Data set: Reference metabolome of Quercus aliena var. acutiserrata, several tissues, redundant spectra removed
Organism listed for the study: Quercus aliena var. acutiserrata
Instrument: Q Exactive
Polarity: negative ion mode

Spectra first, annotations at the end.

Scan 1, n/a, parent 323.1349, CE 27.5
moz 58.0061, y 4 | moz 59.0138, y 81, ann C2H3O2- | moz 71.0139, y 41, ann C3H3O2- | moz 72.9930, y 3 | moz 73.0295, y 4, ann C3H5O2- | moz 83.0139, y 3 | moz 85.0296, y 7, ann C4H5O2- | moz 87.0090, y 2 | moz 89.0246, y 43, ann C3H5O3- | moz 95.0141, y 3, ann C5H3O2- | moz 101.0246, y 26, ann C4H5O3- | moz 113.0247, y 16, ann C5H5O3- | moz 117.0196, y 5, ann C4H5O4- | moz 119.0352, y 20, ann C4H7O4- | moz 143.0351, y 2 | moz 149.0461, y 3 | moz 179.0560, y 3 | moz 323.1348, y 100, ann C13H23O9- (precursor)
Scan 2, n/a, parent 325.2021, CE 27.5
moz 57.0345, y 23, ann C3H5O- | moz 59.0137, y 67, ann C2H3O2- | moz 69.0345, y 25, ann C4H5O- | moz 81.0346, y 23, ann C5H5O- | moz 83.0139, y 26, ann C4H3O2- | moz 83.0502, y 31, ann C5H7O- | moz 95.0505, y 22, ann C6H7O- | moz 97.0296, y 19, ann C5H5O2- | moz 97.0660, y 32, ann C6H9O- | moz 123.0455, y 33, ann C7H7O2- | moz 123.0818, y 26, ann C8H11O- | moz 125.0971, y 81, ann C8H13O- | moz 135.0819, y 17, ann C9H11O- (C9H18O4 lost) | moz 137.0975, y 33, ann C9H13O- (C9H16O4 lost) | moz 163.1131, y 36, ann C11H15O- (C7H14O4 lost) | moz 165.1291, y 18, ann C11H17O- (C7H12O4 lost) | moz 167.1079, y 51, ann C10H15O2- (C8H14O3 lost) | moz 185.1184, y 44, ann C10H17O3- (C8H12O2 lost) | moz 191.1080, y 17, ann C12H15O2- (C6H14O3 lost) | moz 207.1028, y 26, ann C12H15O3- (C6H14O2 lost) | moz 209.1181, y 100, ann C12H17O3- (C6H12O2 lost) | moz 225.0931, y 15 | moz 225.1137, y 21, ann C12H17O4- (C6H12O lost) | moz 245.1911, y 26, ann C17H25O- (CH4O4 lost) | moz 251.0722, y 17 | moz 269.0820, y 18 | moz 279.0665, y 25 | moz 281.0458, y 25 | moz 282.0529, y 25 | moz 289.1805, y 22, ann C18H25O3- (2 H2O lost) | moz 295.0619, y 15 | moz 296.0331, y 22 | moz 296.0677, y 17 | moz 297.0768, y 56 | moz 307.0614, y 39 | moz 309.0409, y 33
Scan 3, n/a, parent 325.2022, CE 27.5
moz 58.0059, y 5 | moz 59.0137, y 27, ann C2H3O2- | moz 61.9882, y 7 | moz 69.0346, y 5, ann C4H5O- | moz 71.0138, y 8, ann C3H3O2- | moz 81.0346, y 5, ann C5H5O- | moz 83.0503, y 10, ann C5H7O- | moz 84.0219, y 6 | moz 95.0504, y 6, ann C6H7O- | moz 97.0295, y 6, ann C5H5O2- | moz 97.0659, y 9, ann C6H9O- | moz 101.0243, y 6, ann C4H5O3- | moz 109.0661, y 6, ann C7H9O- | moz 111.0815, y 5, ann C7H11O- | moz 116.0719, y 33 | moz 125.0974, y 5, ann C8H13O- | moz 127.0767, y 7, ann C7H11O2- (C11H18O3 lost) | moz 135.0813, y 5, ann C9H11O- (C9H18O4 lost) | moz 149.0971, y 8, ann C10H13O- (C8H16O4 lost) | moz 153.0919, y 7, ann C9H13O2- (C9H16O3 lost) | moz 157.0871, y 9, ann C8H13O3- (C10H16O2 lost) | moz 163.1125, y 5, ann C11H15O- (C7H14O4 lost) | moz 165.1283, y 9, ann C11H17O- (C7H12O4 lost) | moz 171.1028, y 15, ann C9H15O3- (C9H14O2 lost) | moz 185.1187, y 8, ann C10H17O3- (C8H12O2 lost) | moz 195.1026, y 23, ann C11H15O3- (C7H14O2 lost) | moz 197.1182, y 22, ann C11H17O3- (C7H12O2 lost) | moz 209.1183, y 71, ann C12H17O3- (C6H12O2 lost) | moz 210.1212, y 8 | moz 215.1280, y 5 | moz 227.1284, y 8, ann C12H19O4- (C6H10O lost) | moz 281.1754, y 6, ann C16H25O4- (C2H4O lost) | moz 289.1810, y 9, ann C18H25O3- (2 H2O lost) | moz 307.1916, y 40, ann C18H27O4- (H2O lost) | moz 308.1946, y 5 | moz 325.2017, y 100, ann C18H29O5- (precursor)
Scan 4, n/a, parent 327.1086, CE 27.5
moz 55.0187, y 3 | moz 58.0059, y 4 | moz 59.0138, y 100, ann C2H3O2- | moz 71.0139, y 63, ann C3H3O2- | moz 72.9932, y 4, ann C2HO3- | moz 73.0294, y 3 | moz 85.0296, y 10, ann C4H5O2- | moz 87.0088, y 3 | moz 89.0246, y 62, ann C3H5O3- | moz 95.0141, y 5, ann C5H3O2- | moz 101.0246, y 30, ann C4H5O3- | moz 113.0246, y 23, ann C5H5O3- | moz 119.0352, y 26, ann C4H7O4- | moz 131.0352, y 2 | moz 143.0350, y 4 | moz 147.0454, y 91, ann C9H7O2- (C6H12O6 lost) | moz 148.0488, y 5 | moz 149.0459, y 2 | moz 161.0459, y 4 | moz 179.0566, y 4 | moz 327.1078, y 3, ann C15H19O8- (precursor)
Scan 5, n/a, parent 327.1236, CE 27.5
moz 59.0138, y 4 | moz 71.0136, y 2 | moz 185.1184, y 5 | moz 197.1185, y 5 | moz 209.1181, y 2 | moz 221.1180, y 2 | moz 238.0630, y 3 | moz 239.0701, y 4 | moz 239.1283, y 2 | moz 266.0578, y 3 | moz 269.0818, y 60, ann C16H13O4- (C3H6O lost) | moz 270.0848, y 6 | moz 297.0769, y 44, ann C17H13O5- (C2H6 lost) | moz 298.0813, y 4 | moz 312.1003, y 100, ann C18H16O5-• | moz 313.1036, y 12 | moz 327.1239, y 77, ann C19H19O5- (precursor)
Scan 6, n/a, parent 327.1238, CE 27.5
moz 133.0298, y 4 | moz 145.0298, y 12, ann C9H5O2- (C10H14O3 lost) | moz 146.0385, y 2 | moz 167.0715, y 19, ann C9H11O3- (C10H8O2 lost) | moz 211.0768, y 8, ann C14H11O2- (C5H8O3 lost) | moz 223.0765, y 4 | moz 225.0560, y 3 | moz 225.0920, y 5, ann C15H13O2- (C4H6O3 lost) | moz 238.0642, y 2 | moz 239.0714, y 5, ann C15H11O3- (C4H8O2 lost) | moz 251.0709, y 7, ann C16H11O3- (C3H8O2 lost) | moz 253.0506, y 7, ann C15H9O4- (C4H10O lost) | moz 253.0866, y 2 | moz 255.1022, y 3 | moz 256.1105, y 21, ann C16H16O3-• | moz 257.1131, y 2 | moz 265.0868, y 5, ann C17H13O3- (C2H6O2 lost) | moz 267.0660, y 12, ann C16H11O4- (C3H8O lost) | moz 267.1019, y 5 | moz 281.0816, y 3 | moz 282.0880, y 2 | moz 283.0975, y 14, ann C17H15O4- (C2H4O lost) | moz 284.1050, y 16, ann C17H16O4-• | moz 295.0974, y 15, ann C18H15O4- (CH4O lost) | moz 296.1053, y 27, ann C18H16O4-• | moz 297.1120, y 11 | moz 310.0848, y 15 | moz 311.0925, y 59, ann C18H15O5- (CH4 lost) | moz 312.1000, y 95, ann C18H16O5-• | moz 313.1033, y 10 | moz 327.1238, y 100, ann C19H19O5- (precursor)
Scan 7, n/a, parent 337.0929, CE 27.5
moz 59.0138, y 17 | moz 71.0139, y 5 | moz 85.0296, y 7, ann C4H5O2- | moz 87.0089, y 2 | moz 89.0245, y 4 | moz 93.0347, y 11, ann C6H5O- (piece *c1ccc(O)cc1) | moz 101.0245, y 2 | moz 111.0453, y 4, ann C6H7O2- | moz 119.0504, y 55, ann C8H7O- (piece *C=Cc1ccc(O)cc1) | moz 120.0537, y 2 | moz 136.0771, y 2 | moz 155.0353, y 2, ann C7H7O4- (C9H10O4 lost) | moz 163.0403, y 100, ann C9H7O3- coumarate | moz 164.0438, y 5 | moz 173.0457, y 14, ann C7H9O5- (piece *C1CC(O)(C(=O)O)CC(O)C1O) | moz 175.0983, y 2 | moz 191.0562, y 68, ann C7H11O6- quinate | moz 192.0596, y 3 | moz 220.0978, y 3 | moz 337.0931, y 9, ann C16H17O8- (precursor)
Scan 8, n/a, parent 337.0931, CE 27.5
moz 59.0138, y 14 | moz 71.0139, y 4 | moz 85.0296, y 8, ann C4H5O2- | moz 87.0088, y 3 | moz 89.0247, y 3 | moz 93.0347, y 11, ann C6H5O- (piece *c1ccc(O)cc1) | moz 101.0245, y 2 | moz 111.0455, y 4, ann C6H7O2- | moz 119.0505, y 62, ann C8H7O- (piece *C=Cc1ccc(O)cc1) | moz 120.0540, y 3 | moz 136.0770, y 2 | moz 155.0356, y 3, ann C7H7O4- (C9H10O4 lost) | moz 163.0404, y 100, ann C9H7O3- coumarate | moz 164.0439, y 6 | moz 173.0458, y 14, ann C7H9O5- (piece *C1CC(O)(C(=O)O)CC(O)C1O) | moz 175.0981, y 2 | moz 191.0564, y 75, ann C7H11O6- quinate | moz 192.0596, y 3 | moz 337.0934, y 11, ann C16H17O8- (precursor)
Scan 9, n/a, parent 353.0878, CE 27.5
moz 85.0296, y 7, ann C4H5O2- | moz 93.0347, y 4, ann C6H5O- | moz 111.0453, y 2, ann C6H7O2- | moz 127.0404, y 2, ann C6H7O3- | moz 134.0377, y 6 | moz 135.0454, y 62, ann C8H7O2- (piece *C=Cc1ccc(O)c(O)c1) | moz 136.0490, y 4 | moz 161.0246, y 3, ann C9H5O3- (piece *C(=O)C=Cc1ccc(O)c(O)c1) | moz 173.0458, y 4, ann C7H9O5- (piece *C1CC(O)(C(=O)O)CC(O)C1O) | moz 179.0351, y 56, ann C9H7O4- caffeate | moz 180.0383, y 4 | moz 191.0562, y 100, ann C7H11O6- quinate | moz 192.0597, y 5 | moz 353.0878, y 20, ann C16H17O9- (precursor)
Scan 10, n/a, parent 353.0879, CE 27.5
moz 85.0296, y 7, ann C4H5O2- | moz 93.0347, y 4, ann C6H5O- | moz 111.0453, y 3, ann C6H7O2- | moz 134.0378, y 5 | moz 135.0455, y 58, ann C8H7O2- (piece *C=Cc1ccc(O)c(O)c1) | moz 136.0488, y 3 | moz 155.0356, y 2, ann C7H7O4- (C9H10O5 lost) | moz 161.0244, y 3, ann C9H5O3- (piece *C(=O)C=Cc1ccc(O)c(O)c1) | moz 173.0457, y 5, ann C7H9O5- (piece *C1CC(O)(C(=O)O)CC(O)C1O) | moz 179.0351, y 57, ann C9H7O4- caffeate | moz 180.0387, y 3 | moz 191.0563, y 100, ann C7H11O6- quinate | moz 192.0594, y 4 | moz 353.0881, y 23, ann C16H17O9- (precursor)
Scan 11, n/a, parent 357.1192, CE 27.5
moz 58.0058, y 2 | moz 59.0138, y 3 | moz 71.0137, y 4 | moz 85.0296, y 2 | moz 87.0088, y 5, ann C3H3O3- | moz 93.0346, y 2 | moz 113.0245, y 2 | moz 121.0294, y 5, ann C7H5O2- | moz 122.0375, y 2 | moz 145.0295, y 5, ann C9H5O2- | moz 149.0246, y 47, ann C8H5O3- | moz 150.0325, y 49, ann C8H6O3-• | moz 151.0355, y 3 | moz 161.0247, y 5, ann C9H5O3- (C7H16O6 lost) | moz 161.0448, y 3 | moz 162.0326, y 7 | moz 163.0399, y 2 | moz 164.0481, y 20, ann C9H8O3-• | moz 165.0558, y 100, ann C9H9O3- (C7H12O6 lost) | moz 166.0596, y 7 | moz 173.0457, y 4, ann C7H9O5- (C9H12O4 lost) | moz 177.0557, y 4 | moz 179.0348, y 4 | moz 180.0429, y 10 | moz 195.0663, y 37, ann C10H11O4- (C6H10O5 lost) | moz 196.0699, y 3 | moz 327.1088, y 5, ann C15H19O8- (CH2O lost)
Scan 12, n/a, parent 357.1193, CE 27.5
moz 59.0138, y 32, ann C2H3O2- | moz 71.0139, y 20, ann C3H3O2- | moz 72.9931, y 2 | moz 85.0296, y 4 | moz 89.0246, y 16, ann C3H5O3- | moz 101.0246, y 13, ann C4H5O3- | moz 113.0247, y 7, ann C5H5O3- | moz 119.0352, y 8, ann C4H7O4- | moz 120.9966, y 3 | moz 151.0405, y 4 | moz 152.0719, y 4 | moz 161.0247, y 2 | moz 162.0325, y 66, ann C9H6O3-• | moz 163.0392, y 4 | moz 165.0923, y 13, ann C10H13O2- (C6H8O7 lost) | moz 177.0560, y 100, ann C10H9O3- (C6H12O6 lost) | moz 178.0594, y 6 | moz 180.0431, y 19, ann C9H8O4-• | moz 195.0665, y 34, ann C10H11O4- (C6H10O5 lost) | moz 357.1202, y 3, ann C16H21O9- (precursor)
Scan 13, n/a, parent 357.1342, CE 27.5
moz 108.0218, y 7 | moz 132.0220, y 8 | moz 145.0298, y 5, ann C9H5O2- | moz 160.0168, y 22 | moz 161.0237, y 3 | moz 167.0716, y 28, ann C9H11O3- (C11H10O3 lost) | moz 198.0692, y 3 | moz 212.0479, y 12, ann C13H8O3-• | moz 238.0637, y 4 | moz 241.0871, y 3 | moz 243.1029, y 10, ann C15H15O3- (C5H6O3 lost) | moz 255.1025, y 7, ann C16H15O3- (C4H6O3 lost) | moz 266.0579, y 7 | moz 267.0661, y 5, ann C16H11O4- (C4H10O2 lost) | moz 269.0811, y 4 | moz 271.0974, y 14, ann C16H15O4- (C4H6O2 lost) | moz 281.0819, y 5, ann C17H13O4- (C3H8O2 lost) | moz 282.0888, y 8 | moz 283.0974, y 22, ann C17H15O4- (C3H6O2 lost) | moz 284.1028, y 3 | moz 299.0925, y 12, ann C17H15O5- (C3H6O lost) | moz 309.0765, y 7, ann C18H13O5- (C2H8O lost) | moz 310.0848, y 14, ann C18H14O5-• | moz 311.0924, y 98, ann C18H15O5- (C2H6O lost) | moz 312.0991, y 33 | moz 313.1065, y 3 | moz 325.1078, y 14, ann C19H17O5- (CH4O lost) | moz 326.1158, y 46, ann C19H18O5-• | moz 327.0877, y 100, ann C18H15O6- (C2H6 lost) | moz 327.1233, y 17, ann C19H19O5- (CH2O lost) | moz 328.0918, y 11 | moz 340.0951, y 10 | moz 341.1027, y 13, ann C19H17O6- (CH4 lost) | moz 342.1107, y 48, ann C19H18O6-• | moz 343.1147, y 6 | moz 357.1343, y 89, ann C20H21O6- (precursor)
Scan 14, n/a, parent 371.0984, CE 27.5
moz 57.0345, y 2, ann C3H5O- | moz 59.0138, y 19, ann C2H3O2- | moz 68.9982, y 3, ann C3HO2- | moz 71.0139, y 19, ann C3H3O2- | moz 72.9931, y 5, ann C2HO3- | moz 75.0088, y 19, ann C2H3O3- | moz 85.0296, y 19, ann C4H5O2- | moz 87.0088, y 8, ann C3H3O3- | moz 89.0247, y 4, ann C3H5O3- | moz 95.0140, y 6, ann C5H3O2- | moz 99.0088, y 10, ann C4H3O3- | moz 103.0039, y 3, ann C3H3O4- | moz 113.0246, y 23, ann C5H5O3- | moz 115.0039, y 2, ann C4H3O4- | moz 117.0194, y 2, ann C4H5O4- | moz 121.0297, y 100, ann C7H5O2- | moz 122.0329, y 5 | moz 175.0252, y 3, ann C6H7O6- (C10H12O4 lost) | moz 231.0503, y 7, ann C9H11O7- (C7H8O3 lost) | moz 249.0615, y 70, ann C9H13O8- (C7H6O2 lost) | moz 250.0646, y 4 | moz 353.0881, y 2 | moz 371.0983, y 67, ann C16H19O10- (precursor)
Scan 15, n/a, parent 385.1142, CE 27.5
moz 59.0139, y 3, ann C2H3O2- | moz 71.0139, y 2, ann C3H3O2- | moz 73.0295, y 3, ann C3H5O2- | moz 75.0088, y 2, ann C2H3O3- | moz 83.0142, y 3, ann C4H3O2- | moz 85.0296, y 3, ann C4H5O2- | moz 87.0089, y 2, ann C3H3O3- | moz 101.0246, y 1 | moz 113.9962, y 2 | moz 115.0039, y 6, ann C4H3O4- | moz 174.0172, y 52, ann C6H6O6-• | moz 175.0253, y 7, ann C6H7O6- | moz 209.0827, y 3, ann C11H13O4- (C6H8O6 lost) | moz 239.0922, y 1 | moz 267.0868, y 3, ann C13H15O6- (C4H6O4 lost) | moz 295.0825, y 8, ann C14H15O7- (C3H6O3 lost) | moz 325.0928, y 11, ann C15H17O8- (C2H4O2 lost) | moz 326.0968, y 2 | moz 385.1142, y 100, ann C17H21O10- (precursor)
Scan 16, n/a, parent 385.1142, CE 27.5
moz 57.0345, y 4 | moz 59.0138, y 18, ann C2H3O2- | moz 71.0138, y 24, ann C3H3O2- | moz 72.9931, y 5, ann C2HO3- | moz 75.0088, y 11, ann C2H3O3- | moz 85.0296, y 24, ann C4H5O2- | moz 87.0088, y 10, ann C3H3O3- | moz 89.0245, y 9, ann C3H5O3- | moz 91.0554, y 7, ann C7H7- | moz 95.0139, y 6, ann C5H3O2- | moz 99.0089, y 8, ann C4H3O3- | moz 101.0244, y 2 | moz 103.0038, y 3 | moz 113.0246, y 33, ann C5H5O3- | moz 117.0348, y 4, ann C8H5O- | moz 121.0297, y 23, ann C7H5O2- | moz 135.0455, y 3 | moz 175.0255, y 2 | moz 249.0614, y 8, ann C9H13O8- (C8H8O2 lost) | moz 263.0757, y 2 | moz 267.0719, y 100, ann C9H15O9- (C8H6O lost) | moz 268.0756, y 6 | moz 385.1135, y 35, ann C17H21O10- (precursor)
Scan 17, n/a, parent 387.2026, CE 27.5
moz 55.0188, y 3, ann C3H3O- | moz 57.0345, y 4, ann C3H5O- | moz 58.0060, y 5 | moz 59.0138, y 100, ann C2H3O2- | moz 71.0139, y 74, ann C3H3O2- | moz 72.9931, y 4, ann C2HO3- | moz 73.0296, y 8, ann C3H5O2- | moz 83.0140, y 6, ann C4H3O2- | moz 85.0296, y 21, ann C4H5O2- | moz 87.0089, y 4, ann C3H3O3- | moz 89.0246, y 77, ann C3H5O3- | moz 95.0140, y 6, ann C5H3O2- | moz 99.0090, y 3, ann C4H3O3- | moz 101.0246, y 48, ann C4H5O3- | moz 113.0247, y 32, ann C5H5O3- | moz 119.0352, y 36, ann C4H7O4- | moz 123.0090, y 2 | moz 125.0247, y 3, ann C6H5O3- | moz 131.0352, y 4, ann C5H7O4- | moz 143.0352, y 6, ann C6H7O4- | moz 149.0457, y 3 | moz 151.0037, y 2 | moz 161.0458, y 18, ann C6H9O5- | moz 163.1130, y 2 | moz 169.0144, y 2, ann C7H5O5- | moz 179.0564, y 11 | moz 225.1497, y 12, ann C13H21O3- (C6H10O5 lost) | moz 387.2018, y 22, ann C19H31O8- (precursor)
Scan 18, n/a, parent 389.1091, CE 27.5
moz 57.0344, y 1 | moz 59.0138, y 6, ann C2H3O2- | moz 61.9883, y 7 | moz 67.0188, y 1 | moz 71.0139, y 7, ann C3H3O2- | moz 72.9931, y 1, ann C2HO3- | moz 73.0294, y 3, ann C3H5O2- | moz 75.0088, y 2, ann C2H3O3- | moz 79.0189, y 1, ann C5H3O- | moz 83.0138, y 2, ann C4H3O2- | moz 85.0295, y 4, ann C4H5O2- | moz 87.0087, y 1, ann C3H3O3- | moz 89.0245, y 2, ann C3H5O3- | moz 95.0139, y 2, ann C5H3O2- | moz 97.0295, y 1, ann C5H5O2- | moz 99.0088, y 1, ann C4H3O3- | moz 101.0245, y 6, ann C4H5O3- | moz 107.0140, y 3 | moz 111.0092, y 2, ann C5H3O3- | moz 113.0247, y 2, ann C5H5O3- | moz 123.0090, y 16 | moz 124.0167, y 1 | moz 125.0247, y 16, ann C6H5O3- | moz 136.9888, y 1 | moz 139.0039, y 5 | moz 140.0117, y 4, ann C6H4O4-• | moz 141.0196, y 2, ann C6H5O4- | moz 151.0038, y 14 | moz 153.0195, y 2, ann C7H5O4- | moz 168.0066, y 4, ann C7H4O5-• | moz 169.0145, y 21, ann C7H5O5- | moz 170.0183, y 1 | moz 209.0665, y 1, ann C7H13O7- (C9H8O4 lost) | moz 237.0611, y 1, ann C8H13O8- (C8H8O3 lost) | moz 313.0558, y 2, ann C13H13O9- (C3H8O2 lost) | moz 389.1089, y 100, ann C16H21O11- (precursor)

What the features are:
1 (323.1349): Likely formula C13H24O9 ([M-H]-, ion C13H23O9-).
2 (325.2021): Likely formula C18H30O5 ([M-H]-, ion C18H29O5-).
3 (325.2022): Likely formula C18H30O5 ([M-H]-, ion C18H29O5-).
4 (327.1086): Likely formula C15H20O8 ([M-H]-, ion C15H19O8-).
Chance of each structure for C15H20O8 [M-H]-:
  O=C(O)C(Cc1ccccc1)OC1OC(CO)C(O)C(O)C1O (in silico) 0.22
  none of these 0.78
5 (327.1236): Likely formula C19H20O5 ([M-H]-, ion C19H19O5-).
Chance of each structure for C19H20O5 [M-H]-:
  COc1cc(-c2cc3cc(CCCO)cc(OC)c3o2)ccc1O 0.10
  Stemofuran r, COc1cc(O)c2cc(-c3cc(OC)c(C)c(OC)c3C)oc2c1 0.04
  none of these 0.86
6 (327.1238): Likely formula C19H20O5 ([M-H]-, ion C19H19O5-).
7 (337.0929): Neutral formula C16H18O8 ([M-H]-); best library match 1,3,4-trihydroxy-5-[(E)-3-(4-hydroxyphenyl)prop-2-enoyl]oxycyclohexane-1-carboxylic acid, SMILES O=C(C=Cc1ccc(O)cc1)OC1CC(O)(C(=O)O)CC(O)C1O. Compound class: Organic oxygen compounds / Organooxygen compounds.
8 (337.0931): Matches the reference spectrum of 1,3,4-trihydroxy-5-[(E)-3-(4-hydroxyphenyl)prop-2-enoyl]oxycyclohexane-1-carboxylic acid. Formula C16H18O8, ion [M-H]-, structure O=C(C=Cc1ccc(O)cc1)OC1CC(O)(C(=O)O)CC(O)C1O.
9 (353.0878): [M-H]-, C16H18O9, O=C(C=Cc1ccc(O)c(O)c1)OC1CC(O)(C(=O)O)CC(O)C1O, Chlorogenic Acid [level 2]. Belongs to Organic oxygen compounds / Organooxygen compounds.
10 (353.0879): [M-H]- of Chlorogenic Acid (C16H18O9); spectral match. O=C(C=Cc1ccc(O)c(O)c1)OC1CC(O)(C(=O)O)CC(O)C1O
11 (357.1192): Likely formula C16H22O9 ([M-H]-, ion C16H21O9-).
12 (357.1193): Likely formula C16H22O9 ([M-H]-, ion C16H21O9-).
Chance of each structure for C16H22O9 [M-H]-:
  COc1cc(C(=O)C(C)OC2OC(CO)C(O)C(O)C2O)ccc1O (in silico) 0.13
  none of these 0.87
13 (357.1342): Composition C20H21O6-; not identified further.
14 (371.0984): Level 2: 6-(3-benzoyloxy-2-hydroxypropoxy)-3,4,5-trihydroxyoxane-2-carboxylic acid | C16H20O10 | [M-H]- | O(CC(O)COC1OC(C(=O)O)C(O)C(O)C1O)C(=O)c1ccccc1 Regioisomers cannot be ruled out by MS2. Class: Organic oxygen compounds > Organooxygen compounds.
15 (385.1142): Composition C17H21O10-; not identified further.
16 (385.1142): Likely formula C17H22O10 ([M-H]-, ion C17H21O10-). Class: Organooxygen compounds.
Chance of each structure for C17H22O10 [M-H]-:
  O=C(Cc1ccccc1)OCC(O)COC1OC(C(=O)O)C(O)C(O)C1O (in silico) 0.12
  O=C(Cc1ccccc1)OCC(CO)OC1OC(C(=O)O)C(O)C(O)C1O (in silico) 0.03
  none of these 0.85
17 (387.2026): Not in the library, but it fragments like 2-(6-hydroxy-2,6-dimethylocta-2,7-dienoxy)-6-(hydroxymethyl)oxane-3,4,5-triol (C=CC(C)(O)CCC=C(C)COC1OC(CO)C(O)C(O)C1O) offset by +56.0262 = +C3H4O. That gives C19H32O8 ([M-H]-).
18 (389.1091): Composition C16H21O11-; not identified further.
